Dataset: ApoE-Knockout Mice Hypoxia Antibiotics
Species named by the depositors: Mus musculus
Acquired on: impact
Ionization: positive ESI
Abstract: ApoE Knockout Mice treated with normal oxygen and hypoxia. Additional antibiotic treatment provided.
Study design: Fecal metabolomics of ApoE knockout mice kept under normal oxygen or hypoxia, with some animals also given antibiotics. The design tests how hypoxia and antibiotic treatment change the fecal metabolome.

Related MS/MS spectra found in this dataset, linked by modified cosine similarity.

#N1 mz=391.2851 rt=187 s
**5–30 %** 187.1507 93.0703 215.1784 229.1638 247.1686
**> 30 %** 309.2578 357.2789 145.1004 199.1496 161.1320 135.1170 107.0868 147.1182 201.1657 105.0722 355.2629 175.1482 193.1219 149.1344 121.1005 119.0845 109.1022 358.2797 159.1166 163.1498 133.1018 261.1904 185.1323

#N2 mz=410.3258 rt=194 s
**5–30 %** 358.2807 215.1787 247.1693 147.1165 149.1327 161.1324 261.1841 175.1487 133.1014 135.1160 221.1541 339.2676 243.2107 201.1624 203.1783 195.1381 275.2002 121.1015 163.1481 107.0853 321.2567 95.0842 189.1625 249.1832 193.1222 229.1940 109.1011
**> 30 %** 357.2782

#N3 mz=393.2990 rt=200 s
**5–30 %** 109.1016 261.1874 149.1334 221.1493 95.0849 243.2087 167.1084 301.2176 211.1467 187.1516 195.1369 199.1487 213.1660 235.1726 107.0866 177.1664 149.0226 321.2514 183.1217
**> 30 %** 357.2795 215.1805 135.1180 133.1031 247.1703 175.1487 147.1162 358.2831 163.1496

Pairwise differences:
N2 - N3: 17.0268 (+H3N)
N2 - N1: 19.0408 (+H5N)

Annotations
N2: Assigned ions: 357.2782 C24H37O2+, 215.1787 C16H23+, 149.1327 C11H17+, 147.1165 C11H15+. Level 3: C24H40O4 | [M+NH4]+ | Deoxycholic acid or isomer | CC(CCC(=O)O)C1CCC2C3CCC4CC(O)CCC4(C)C3CC(O)C12C The spectrum does not separate it from ChenoDeoxyCholic acid (CC(CCC(=O)O)C1CCC2C3C(O)CC4CC(O)CCC4(C)C3CCC12C).
N3: Fragment formulas: 357.2795 C24H37O2+, 215.1805 C16H23+, 135.1180 C10H15+. Tentative: Deoxycholic acid (C24H40O4, [M+H]+), CC(CCC(=O)O)C1CCC2C3CCC4CC(O)CCC4(C)C3CC(O)C12C, or a close isomer. The spectrum does not separate it from CC(CCC(=O)O)C1CCC2C3CCC4C(O)C(O)CCC4(C)C3CCC12C.
N1: Peaks explained: 161.1320 C12H17+, 145.1004 C11H13+. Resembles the [M+H-H2O]+ spectrum of Deoxycholic acid (CC(CCC(=O)O)C1CCC2C3CCC4CC(O)CCC4(C)C3CC(O)C12C, m/z 375.2894); the precursor differs by +O. Ion formula C24H39O4+. The scaffold is a hypothesis.
